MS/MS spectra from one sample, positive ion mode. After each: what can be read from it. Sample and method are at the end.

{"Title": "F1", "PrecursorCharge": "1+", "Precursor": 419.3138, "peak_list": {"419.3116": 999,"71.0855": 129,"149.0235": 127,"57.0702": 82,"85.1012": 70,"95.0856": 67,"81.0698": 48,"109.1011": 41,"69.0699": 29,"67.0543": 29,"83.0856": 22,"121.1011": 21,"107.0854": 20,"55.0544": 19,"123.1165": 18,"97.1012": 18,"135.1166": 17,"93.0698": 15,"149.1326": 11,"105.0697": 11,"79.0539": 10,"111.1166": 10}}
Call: Ion C24H44NaO4+, likely [M+Na]+ of C24H44O4; structure open. Estimated probability 0.98. RT = 547 s.
Peak formulas, by exact mass: 419.3116 C24H44NaO4+ (precursor) | 149.1326 C11H17+ | 135.1166 C10H15+ | 123.1165 C9H15+ | 121.1011 C9H13+ | 111.1166 C8H15+ | 109.1011 C8H13+ | 107.0854 C8H11+ | 105.0697 C8H9+ | 97.1012 C7H13+ | 95.0856 C7H11+ | 93.0698 C7H9+ | 85.1012 C6H13+ | 83.0856 C6H11+ | 81.0698 C6H9+ | 79.0539 C6H7+ | 71.0855 C5H11+ | 69.0699 C5H9+ | 67.0543 C5H7+ | 57.0702 C4H9+ | 55.0544 C4H7+
Possible structures for C24H44O4 [M+Na]+ (probability): 0.06 [(E)-20-acetyloxyicos-11-enyl] acetate, CC(=O)OCCCCCCCCC=CCCCCCCCCCCOC(C)=O | 0.04 dimethyl 2-octadec-1-enylbutanedioate, CCCCCCCCCCCCCCCCC=CC(CC(=O)OC)C(=O)OC | 0.90 other

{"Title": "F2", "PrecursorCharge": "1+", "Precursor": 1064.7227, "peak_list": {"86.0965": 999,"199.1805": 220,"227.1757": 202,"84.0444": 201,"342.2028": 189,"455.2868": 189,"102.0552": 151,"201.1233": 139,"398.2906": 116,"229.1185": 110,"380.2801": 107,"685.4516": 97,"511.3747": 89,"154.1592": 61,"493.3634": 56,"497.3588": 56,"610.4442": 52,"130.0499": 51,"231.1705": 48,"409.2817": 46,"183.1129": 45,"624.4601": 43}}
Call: Level 3: related to the [M+H]+ ion of Surfactin D, CC(C)CCCCCCCCCCC1CC(=O)NC(CCC(=O)O)C(=O)NC(CC(C)C)C(=O)NC(CC(C)C)C(=O)NC(C(C)C)C(=O)NC(CC(=O)O)C(=O)NC(CC(C)C)C(=O)NC(CC(C)C)C(=O)O1, with +CH2 (+14.0157 Da). Formula C55H97N7O13, [M+H]+. Most simply one more CH2 (methylated form or homolog), position undetermined. RT = 574 s.
Peak formulas, by exact mass: 409.2817 C21H37N4O4+ | 229.1185 C10H17N2O4+ | 227.1757 C12H23N2O2+ | 201.1233 C9H17N2O3+ | 199.1805 C11H23N2O+ | 183.1129 C9H15N2O2+ | 154.1592 C10H20N+ | 130.0499 C5H8NO3+ | 102.0552 C4H8NO2+ | 86.0965 C5H12N+ | 84.0444 C4H6NO+

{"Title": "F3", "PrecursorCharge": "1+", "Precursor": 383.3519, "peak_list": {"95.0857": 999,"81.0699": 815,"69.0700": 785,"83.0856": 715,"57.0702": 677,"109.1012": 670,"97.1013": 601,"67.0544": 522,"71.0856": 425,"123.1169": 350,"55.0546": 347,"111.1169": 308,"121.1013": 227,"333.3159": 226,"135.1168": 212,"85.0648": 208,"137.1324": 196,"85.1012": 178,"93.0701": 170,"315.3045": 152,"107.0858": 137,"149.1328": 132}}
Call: Composition C24H47O3+; not identified further. Likely class: Fatty Acyls. Estimated probability 1.00. RT = 576 s.
Peak formulas, by exact mass: 333.3159 C23H41O+ (CH6O2 lost) | 315.3045 C23H39+ (CH8O3 lost) | 149.1328 C11H17+ | 137.1324 C10H17+ | 135.1168 C10H15+ | 123.1169 C9H15+ | 121.1013 C9H13+ | 111.1169 C8H15+ | 109.1012 C8H13+ | 107.0858 C8H11+ | 97.1013 C7H13+ | 95.0857 C7H11+ | 93.0701 C7H9+ | 85.1012 C6H13+ | 85.0648 C5H9O+ | 83.0856 C6H11+ | 81.0699 C6H9+ | 71.0856 C5H11+ | 69.0700 C5H9+ | 67.0544 C5H7+ | 57.0702 C4H9+ | 55.0546 C4H7+

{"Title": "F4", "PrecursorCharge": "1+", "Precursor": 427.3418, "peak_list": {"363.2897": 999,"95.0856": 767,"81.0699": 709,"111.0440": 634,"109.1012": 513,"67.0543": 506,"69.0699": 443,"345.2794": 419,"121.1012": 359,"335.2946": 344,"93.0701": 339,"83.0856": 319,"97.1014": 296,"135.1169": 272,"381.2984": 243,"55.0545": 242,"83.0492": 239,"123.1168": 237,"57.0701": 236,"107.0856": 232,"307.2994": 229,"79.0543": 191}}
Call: Ion C25H47O5+, likely [M+H]+ of C25H46O5; structure open. Estimated probability 0.97. RT = 547 s.
Peak formulas, by exact mass: 381.2984 C23H41O4+ (C2H6O lost) | 363.2897 C23H39O3+ (C2H8O2 lost) | 345.2794 C23H37O2+ (C2H10O3 lost) | 335.2946 C22H39O2+ (C3H8O3 lost) | 307.2994 C21H39O+ (C4H8O4 lost) | 135.1169 C10H15+ | 123.1168 C9H15+ | 121.1012 C9H13+ | 111.0440 C6H7O2+ | 109.1012 C8H13+ | 107.0856 C8H11+ | 97.1014 C7H13+ | 95.0856 C7H11+ | 93.0701 C7H9+ | 83.0856 C6H11+ | 83.0492 C5H7O+ | 81.0699 C6H9+ | 79.0543 C6H7+ | 69.0699 C5H9+ | 67.0543 C5H7+ | 57.0701 C4H9+ | 55.0545 C4H7+

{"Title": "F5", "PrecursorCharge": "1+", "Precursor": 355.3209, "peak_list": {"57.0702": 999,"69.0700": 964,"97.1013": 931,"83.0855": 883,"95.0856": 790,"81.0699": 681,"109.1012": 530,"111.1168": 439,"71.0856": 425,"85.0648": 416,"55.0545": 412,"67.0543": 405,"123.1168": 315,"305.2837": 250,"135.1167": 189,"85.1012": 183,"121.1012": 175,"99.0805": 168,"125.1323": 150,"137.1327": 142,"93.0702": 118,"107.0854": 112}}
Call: Composition C22H43O3+; not identified further. Estimated probability 1.00. RT = 548 s.
Peak formulas, by exact mass: 305.2837 C21H37O+ (CH6O2 lost) | 137.1327 C10H17+ | 135.1167 C10H15+ | 125.1323 C9H17+ | 123.1168 C9H15+ | 121.1012 C9H13+ | 111.1168 C8H15+ | 109.1012 C8H13+ | 107.0854 C8H11+ | 99.0805 C6H11O+ | 97.1013 C7H13+ | 95.0856 C7H11+ | 93.0702 C7H9+ | 85.1012 C6H13+ | 85.0648 C5H9O+ | 83.0855 C6H11+ | 81.0699 C6H9+ | 71.0856 C5H11+ | 69.0700 C5H9+ | 67.0543 C5H7+ | 57.0702 C4H9+ | 55.0545 C4H7+

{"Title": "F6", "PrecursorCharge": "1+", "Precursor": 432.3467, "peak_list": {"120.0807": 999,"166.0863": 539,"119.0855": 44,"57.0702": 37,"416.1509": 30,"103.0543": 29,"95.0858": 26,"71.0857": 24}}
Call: C27H45NO3, [M+H]+, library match (level 2). SMILES CCCCCCCCCCCCCCCCCC(=O)NC(Cc1ccccc1)C(=O)O Branching and double-bond position are not determined by this spectrum. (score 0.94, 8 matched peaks). RT = 543 s.
Peak formulas, by exact mass: 166.0863 C9H12NO2+ | 120.0807 C8H10N+ | 103.0543 C8H7+ | 95.0858 C7H11+ | 71.0857 C5H11+

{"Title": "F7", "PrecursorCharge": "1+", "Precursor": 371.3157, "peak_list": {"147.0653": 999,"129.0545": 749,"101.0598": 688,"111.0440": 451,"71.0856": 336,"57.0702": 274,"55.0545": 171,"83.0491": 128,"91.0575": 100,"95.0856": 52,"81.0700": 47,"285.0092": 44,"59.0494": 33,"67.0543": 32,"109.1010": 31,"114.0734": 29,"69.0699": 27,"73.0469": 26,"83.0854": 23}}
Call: Tentative: Di(2-ethylhexyl) adipate (C22H42O4, [M+H]+), CCCCC(CC)COC(=O)CCCCC(=O)OCC(CC)CCCC, or a close isomer. Compound class: Lipids and lipid-like molecules > Fatty Acyls. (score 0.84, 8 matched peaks). RT = 556 s.
Peak formulas, by exact mass: 147.0653 C6H11O4+ | 129.0545 C6H9O3+ | 111.0440 C6H7O2+ | 101.0598 C5H9O2+ | 83.0491 C5H7O+ | 71.0856 C5H11+ | 57.0702 C4H9+ | 55.0545 C4H7+

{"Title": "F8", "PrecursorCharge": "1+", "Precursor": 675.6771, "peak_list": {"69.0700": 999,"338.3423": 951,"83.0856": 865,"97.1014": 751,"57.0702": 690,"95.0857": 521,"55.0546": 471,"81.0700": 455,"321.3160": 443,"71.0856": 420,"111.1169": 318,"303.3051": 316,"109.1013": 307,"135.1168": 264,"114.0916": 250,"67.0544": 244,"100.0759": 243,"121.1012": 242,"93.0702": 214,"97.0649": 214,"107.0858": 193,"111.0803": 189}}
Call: Composition C44H87N2O2+; not identified further. Likely class: Fatty Acyls. Estimated probability 0.99. RT = 575 s.
Peak formulas, by exact mass: 338.3423 C22H44NO+ | 321.3160 C22H41O+ | 303.3051 C22H39+ | 135.1168 C10H15+ | 121.1012 C9H13+ | 114.0916 C6H12NO+ | 111.1169 C8H15+ | 111.0803 C7H11O+ | 109.1013 C8H13+ | 107.0858 C8H11+ | 100.0759 C5H10NO+ | 97.1014 C7H13+ | 97.0649 C6H9O+ | 95.0857 C7H11+ | 93.0702 C7H9+ | 83.0856 C6H11+ | 81.0700 C6H9+ | 71.0856 C5H11+ | 69.0700 C5H9+ | 67.0544 C5H7+ | 57.0702 C4H9+ | 55.0546 C4H7+

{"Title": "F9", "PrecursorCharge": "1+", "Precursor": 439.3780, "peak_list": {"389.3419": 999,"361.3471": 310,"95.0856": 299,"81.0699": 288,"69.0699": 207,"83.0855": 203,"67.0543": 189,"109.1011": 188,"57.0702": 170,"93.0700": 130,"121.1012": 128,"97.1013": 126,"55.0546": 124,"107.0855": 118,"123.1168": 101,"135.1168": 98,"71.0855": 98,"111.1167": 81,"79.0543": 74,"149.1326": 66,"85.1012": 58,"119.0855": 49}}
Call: Ion C27H51O4+, likely [M+H]+ of C27H50O4; structure open. Estimated probability 0.89. RT = 588 s.
Peak formulas, by exact mass: 389.3419 C26H45O2+ (CH6O2 lost) | 361.3471 C25H45O+ (C2H6O3 lost) | 149.1326 C11H17+ | 135.1168 C10H15+ | 123.1168 C9H15+ | 121.1012 C9H13+ | 119.0855 C9H11+ | 111.1167 C8H15+ | 109.1011 C8H13+ | 107.0855 C8H11+ | 97.1013 C7H13+ | 95.0856 C7H11+ | 93.0700 C7H9+ | 85.1012 C6H13+ | 83.0855 C6H11+ | 81.0699 C6H9+ | 79.0543 C6H7+ | 71.0855 C5H11+ | 69.0699 C5H9+ | 67.0543 C5H7+ | 57.0702 C4H9+ | 55.0546 C4H7+

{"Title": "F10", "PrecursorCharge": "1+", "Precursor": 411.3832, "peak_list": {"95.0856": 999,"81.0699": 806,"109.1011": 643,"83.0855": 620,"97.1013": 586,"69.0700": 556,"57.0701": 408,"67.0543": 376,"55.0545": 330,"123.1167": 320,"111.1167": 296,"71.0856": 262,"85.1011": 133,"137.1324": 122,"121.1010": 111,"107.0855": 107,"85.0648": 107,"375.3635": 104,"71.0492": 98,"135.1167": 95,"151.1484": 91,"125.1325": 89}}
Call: Composition C26H51O3+; not identified further. Estimated probability 0.99. RT = 591 s.
Peak formulas, by exact mass: 375.3635 C26H47O+ (2 H2O lost) | 151.1484 C11H19+ | 137.1324 C10H17+ | 135.1167 C10H15+ | 125.1325 C9H17+ | 123.1167 C9H15+ | 121.1010 C9H13+ | 111.1167 C8H15+ | 109.1011 C8H13+ | 107.0855 C8H11+ | 97.1013 C7H13+ | 95.0856 C7H11+ | 85.1011 C6H13+ | 85.0648 C5H9O+ | 83.0855 C6H11+ | 81.0699 C6H9+ | 71.0856 C5H11+ | 71.0492 C4H7O+ | 69.0700 C5H9+ | 67.0543 C5H7+ | 57.0701 C4H9+ | 55.0545 C4H7+

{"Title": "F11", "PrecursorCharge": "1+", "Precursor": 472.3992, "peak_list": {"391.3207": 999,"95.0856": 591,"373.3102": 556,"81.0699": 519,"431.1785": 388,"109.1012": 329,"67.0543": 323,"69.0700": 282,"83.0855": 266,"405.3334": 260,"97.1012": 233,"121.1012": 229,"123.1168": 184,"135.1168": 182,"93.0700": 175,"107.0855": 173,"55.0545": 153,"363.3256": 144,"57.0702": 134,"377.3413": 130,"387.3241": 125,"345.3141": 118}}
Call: Ion C27H54NO5+, likely [M+NH4]+ of C27H50O5; structure open. Estimated probability 0.97. RT = 548 s.
Peak formulas, by exact mass: 391.3207 C25H43O3+ (C2H11NO2 lost) | 377.3413 C25H45O2+ (C2H9NO3 lost) | 373.3102 C25H41O2+ (C2H13NO3 lost) | 363.3256 C24H43O2+ (C3H11NO3 lost) | 345.3141 C24H41O+ (C3H13NO4 lost) | 135.1168 C10H15+ | 123.1168 C9H15+ | 121.1012 C9H13+ | 109.1012 C8H13+ | 107.0855 C8H11+ | 97.1012 C7H13+ | 95.0856 C7H11+ | 93.0700 C7H9+ | 83.0855 C6H11+ | 81.0699 C6H9+ | 69.0700 C5H9+ | 67.0543 C5H7+ | 57.0702 C4H9+ | 55.0545 C4H7+

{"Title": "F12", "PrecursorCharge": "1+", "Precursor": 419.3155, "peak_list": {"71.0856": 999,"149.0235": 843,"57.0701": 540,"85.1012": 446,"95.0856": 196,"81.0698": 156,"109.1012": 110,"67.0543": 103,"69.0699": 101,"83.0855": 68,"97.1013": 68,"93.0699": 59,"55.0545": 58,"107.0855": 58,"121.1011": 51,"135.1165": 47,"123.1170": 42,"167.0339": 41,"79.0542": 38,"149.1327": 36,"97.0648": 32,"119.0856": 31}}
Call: Composition C26H43O4+; not identified further. Likely class: Benzene and substituted derivatives. Estimated probability 1.00. RT = 580 s.
Peak formulas, by exact mass: 167.0339 C8H7O4+ | 149.0235 C8H5O3+ | 135.1165 C10H15+ | 123.1170 C9H15+ | 121.1011 C9H13+ | 109.1012 C8H13+ | 107.0855 C8H11+ | 97.1013 C7H13+ | 95.0856 C7H11+ | 93.0699 C7H9+ | 85.1012 C6H13+ | 83.0855 C6H11+ | 81.0698 C6H9+ | 71.0856 C5H11+ | 69.0699 C5H9+ | 67.0543 C5H7+ | 57.0701 C4H9+ | 55.0545 C4H7+

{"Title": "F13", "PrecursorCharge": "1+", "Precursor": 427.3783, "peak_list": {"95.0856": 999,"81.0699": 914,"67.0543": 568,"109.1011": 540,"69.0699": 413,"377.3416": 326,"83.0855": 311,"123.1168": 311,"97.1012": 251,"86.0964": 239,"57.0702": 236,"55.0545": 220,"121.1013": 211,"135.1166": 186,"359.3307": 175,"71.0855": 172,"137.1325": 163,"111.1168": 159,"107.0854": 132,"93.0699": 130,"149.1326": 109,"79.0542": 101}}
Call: Best formula C26H50O4 as [M+H]+; not identified further. RT = 591 s.
Peak formulas, by exact mass: 377.3416 C25H45O2+ (CH6O2 lost) | 359.3307 C25H43O+ (CH8O3 lost) | 149.1326 C11H17+ | 137.1325 C10H17+ | 135.1166 C10H15+ | 123.1168 C9H15+ | 121.1013 C9H13+ | 111.1168 C8H15+ | 109.1011 C8H13+ | 107.0854 C8H11+ | 97.1012 C7H13+ | 95.0856 C7H11+ | 93.0699 C7H9+ | 83.0855 C6H11+ | 81.0699 C6H9+ | 79.0542 C6H7+ | 71.0855 C5H11+ | 69.0699 C5H9+ | 67.0543 C5H7+ | 57.0702 C4H9+ | 55.0545 C4H7+

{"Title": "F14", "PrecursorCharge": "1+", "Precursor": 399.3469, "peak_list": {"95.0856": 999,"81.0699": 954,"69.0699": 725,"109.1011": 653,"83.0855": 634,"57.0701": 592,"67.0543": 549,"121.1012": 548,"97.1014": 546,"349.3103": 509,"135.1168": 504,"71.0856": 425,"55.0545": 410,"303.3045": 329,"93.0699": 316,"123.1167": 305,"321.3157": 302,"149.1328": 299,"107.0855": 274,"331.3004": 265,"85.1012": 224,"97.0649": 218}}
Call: Ion C24H47O4+, likely [M+H]+ of C24H46O4; structure open. Estimated probability 0.84. RT = 566 s.
Peak formulas, by exact mass: 349.3103 C23H41O2+ (CH6O2 lost) | 331.3004 C23H39O+ (CH8O3 lost) | 321.3157 C22H41O+ (C2H6O3 lost) | 303.3045 C22H39+ (C2H8O4 lost) | 149.1328 C11H17+ | 135.1168 C10H15+ | 123.1167 C9H15+ | 121.1012 C9H13+ | 109.1011 C8H13+ | 107.0855 C8H11+ | 97.1014 C7H13+ | 97.0649 C6H9O+ | 95.0856 C7H11+ | 93.0699 C7H9+ | 85.1012 C6H13+ | 83.0855 C6H11+ | 81.0699 C6H9+ | 71.0856 C5H11+ | 69.0699 C5H9+ | 67.0543 C5H7+ | 57.0701 C4H9+ | 55.0545 C4H7+
Possible structures for C24H46O4 [M+H]+ (probability): 0.07 Dilauroyl peroxide, CCCCCCCCCCCC(=O)OOC(=O)CCCCCCCCCCC | 0.04 CCCCCCCCCCCCCCCCC(C)(O)CC1(C)OC(=O)CC1O | 0.89 other

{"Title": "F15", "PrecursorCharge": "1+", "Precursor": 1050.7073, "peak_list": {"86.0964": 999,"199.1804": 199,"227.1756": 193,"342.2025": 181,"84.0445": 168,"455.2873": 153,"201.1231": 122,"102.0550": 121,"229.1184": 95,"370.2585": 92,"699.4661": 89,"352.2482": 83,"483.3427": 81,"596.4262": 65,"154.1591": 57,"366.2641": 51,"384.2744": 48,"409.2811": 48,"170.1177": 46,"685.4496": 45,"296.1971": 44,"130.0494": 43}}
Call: Ion C54H96N7O13+, likely [M+H]+ of C54H95N7O13; structure open. Likely class: Peptidomimetics. Estimated probability 0.97. RT = 560 s.
Peak formulas, by exact mass: 455.2873 C22H39N4O6+ | 370.2585 C20H36NO5+ | 296.1971 C15H26N3O3+ | 229.1184 C10H17N2O4+ | 227.1756 C12H23N2O2+ | 201.1231 C9H17N2O3+ | 199.1804 C11H23N2O+ | 170.1177 C9H16NO2+ | 154.1591 C10H20N+ | 130.0494 C5H8NO3+ | 102.0550 C4H8NO2+ | 86.0964 C5H12N+ | 84.0445 C4H6NO+
Possible structures for C54H95N7O13 [M+H]+ (probability): 0.19 CC(C)CCCCCCCCCC1CC(=O)NC(CCC(=O)O)C(=O)NC(CC(C)C)C(=O)NC(CC(C)C)C(=O)NC(CC(C)C)C(=O)NC(CC(=O)O)C(=O)NC(CC(C)C)C(=O)NC(CC(C)C)C(=O)O1 (in silico) | 0.03 [Ile4,7]Surfactin, CCCCCCCCCCCCC1CC(=O)NC(CCC(=O)O)C(=O)NC(CC(C)C)C(=O)NC(CC(C)C)C(=O)NC(C(C)CC)C(=O)NC(CC(=O)O)C(=O)NC(CC(C)C)C(=O)NC(C(C)CC)C(=O)O1 | 0.78 other

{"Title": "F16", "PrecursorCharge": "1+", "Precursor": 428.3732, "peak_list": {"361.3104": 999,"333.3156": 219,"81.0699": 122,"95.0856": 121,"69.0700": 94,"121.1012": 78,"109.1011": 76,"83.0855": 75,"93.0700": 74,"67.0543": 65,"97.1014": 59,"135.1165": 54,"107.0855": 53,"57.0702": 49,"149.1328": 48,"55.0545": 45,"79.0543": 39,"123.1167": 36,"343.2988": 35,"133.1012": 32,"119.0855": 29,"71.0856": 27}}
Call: Composition C25H50NO4+; not identified further. Estimated probability 1.00. RT = 549 s.
Peak formulas, by exact mass: 361.3104 C24H41O2+ (CH9NO2 lost) | 333.3156 C23H41O+ (C2H9NO3 lost) | 149.1328 C11H17+ | 135.1165 C10H15+ | 121.1012 C9H13+ | 109.1011 C8H13+ | 107.0855 C8H11+ | 97.1014 C7H13+ | 95.0856 C7H11+ | 93.0700 C7H9+ | 83.0855 C6H11+ | 81.0699 C6H9+ | 69.0700 C5H9+ | 67.0543 C5H7+ | 57.0702 C4H9+ | 55.0545 C4H7+

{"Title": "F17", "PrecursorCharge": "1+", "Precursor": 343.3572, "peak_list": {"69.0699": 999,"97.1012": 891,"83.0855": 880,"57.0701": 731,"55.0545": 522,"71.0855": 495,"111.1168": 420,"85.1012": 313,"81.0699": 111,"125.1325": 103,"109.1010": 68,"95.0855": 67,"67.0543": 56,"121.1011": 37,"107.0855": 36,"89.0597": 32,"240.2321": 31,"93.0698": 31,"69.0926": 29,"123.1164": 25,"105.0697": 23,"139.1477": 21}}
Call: Ion C22H47O2+, likely [M+H]+ of C22H46O2; structure open. Likely class: Fatty Acyls. Estimated probability 0.94. RT = 542 s.
Peak formulas, by exact mass: 125.1325 C9H17+ | 111.1168 C8H15+ | 109.1010 C8H13+ | 97.1012 C7H13+ | 95.0855 C7H11+ | 85.1012 C6H13+ | 83.0855 C6H11+ | 81.0699 C6H9+ | 71.0855 C5H11+ | 69.0699 C5H9+ | 67.0543 C5H7+ | 57.0701 C4H9+ | 55.0545 C4H7+
Possible structures for C22H46O2 [M+H]+ (probability): 0.06 1,22-Docosanediol, OCCCCCCCCCCCCCCCCCCCCCCO | 0.05 docosane-1,13-diol, CCCCCCCCCC(O)CCCCCCCCCCCCO | 0.03 CC(O)CCCCCCCCCCCCCCCCCCCCO (in silico) | 0.03 CCCCCCCCCCC(O)CCCCCCCCCCCO (in silico) | 0.83 other

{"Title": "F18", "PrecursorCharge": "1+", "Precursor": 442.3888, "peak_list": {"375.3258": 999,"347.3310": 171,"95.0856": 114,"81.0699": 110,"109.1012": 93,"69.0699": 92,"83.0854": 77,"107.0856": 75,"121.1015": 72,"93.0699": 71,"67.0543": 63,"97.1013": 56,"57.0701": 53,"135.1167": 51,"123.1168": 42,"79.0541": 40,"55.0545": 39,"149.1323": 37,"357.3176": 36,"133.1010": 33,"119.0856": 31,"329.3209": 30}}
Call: Composition C26H52NO4+; not identified further. Estimated probability 0.99. RT = 569 s.
Peak formulas, by exact mass: 375.3258 C25H43O2+ (CH9NO2 lost) | 347.3310 C24H43O+ (C2H9NO3 lost) | 135.1167 C10H15+ | 123.1168 C9H15+ | 121.1015 C9H13+ | 109.1012 C8H13+ | 107.0856 C8H11+ | 97.1013 C7H13+ | 95.0856 C7H11+ | 93.0699 C7H9+ | 83.0854 C6H11+ | 81.0699 C6H9+ | 69.0699 C5H9+ | 67.0543 C5H7+ | 57.0701 C4H9+

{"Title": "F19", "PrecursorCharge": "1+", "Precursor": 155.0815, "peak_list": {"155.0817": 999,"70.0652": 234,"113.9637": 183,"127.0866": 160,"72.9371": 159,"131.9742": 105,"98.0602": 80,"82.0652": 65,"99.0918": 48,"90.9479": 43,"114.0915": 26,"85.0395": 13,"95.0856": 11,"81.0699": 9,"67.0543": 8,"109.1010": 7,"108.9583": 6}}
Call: Composition C7H11N2O2+; not identified further. Likely class: Carboxylic acids and derivatives. May be an in-source fragment. Estimated probability 0.99. RT = 552 s.
Peak formulas, by exact mass: 155.0817 C7H11N2O2+ (precursor) | 127.0866 C6H11N2O+ (CO lost) | 99.0918 C5H11N2+ (C2O2 lost) | 98.0602 C5H8NO+ (C2H3NO lost) | 85.0395 C3H5N2O+ (C4H6O lost) | 82.0652 C5H8N+ (C2H3NO2 lost) | 70.0652 C4H8N+ (C3H3NO2 lost)

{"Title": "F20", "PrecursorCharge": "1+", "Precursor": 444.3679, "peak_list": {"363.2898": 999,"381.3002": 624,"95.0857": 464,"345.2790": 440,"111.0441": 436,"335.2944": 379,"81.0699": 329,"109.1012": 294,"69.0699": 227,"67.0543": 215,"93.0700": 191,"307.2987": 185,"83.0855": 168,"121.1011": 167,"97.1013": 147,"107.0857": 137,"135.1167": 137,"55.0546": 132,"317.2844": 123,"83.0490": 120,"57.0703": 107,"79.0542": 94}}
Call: Ion C25H50NO5+, likely [M+NH4]+ of C25H46O5; structure open. Estimated probability 0.99. RT = 546 s.
Peak formulas, by exact mass: 381.3002 C23H41O4+ (C2H9NO lost) | 363.2898 C23H39O3+ (C2H11NO2 lost) | 345.2790 C23H37O2+ (C2H13NO3 lost) | 335.2944 C22H39O2+ (C3H11NO3 lost) | 317.2844 C22H37O+ (C3H13NO4 lost) | 307.2987 C21H39O+ (C4H11NO4 lost) | 135.1167 C10H15+ | 121.1011 C9H13+ | 111.0441 C6H7O2+ | 109.1012 C8H13+ | 107.0857 C8H11+ | 97.1013 C7H13+ | 95.0857 C7H11+ | 93.0700 C7H9+ | 83.0855 C6H11+ | 83.0490 C5H7O+ | 81.0699 C6H9+ | 79.0542 C6H7+ | 69.0699 C5H9+ | 67.0543 C5H7+ | 57.0703 C4H9+ | 55.0546 C4H7+

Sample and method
Source given for the study: community of bacterial strains
Instrument: Q Exactive Plus
Medium: marine broth
Method: Q Exactive Plus, C18, positive mode
Setting: sponge outer cup
Material: bacterial culture ethyl acetate extract
Extract: ethyl acetate
Title: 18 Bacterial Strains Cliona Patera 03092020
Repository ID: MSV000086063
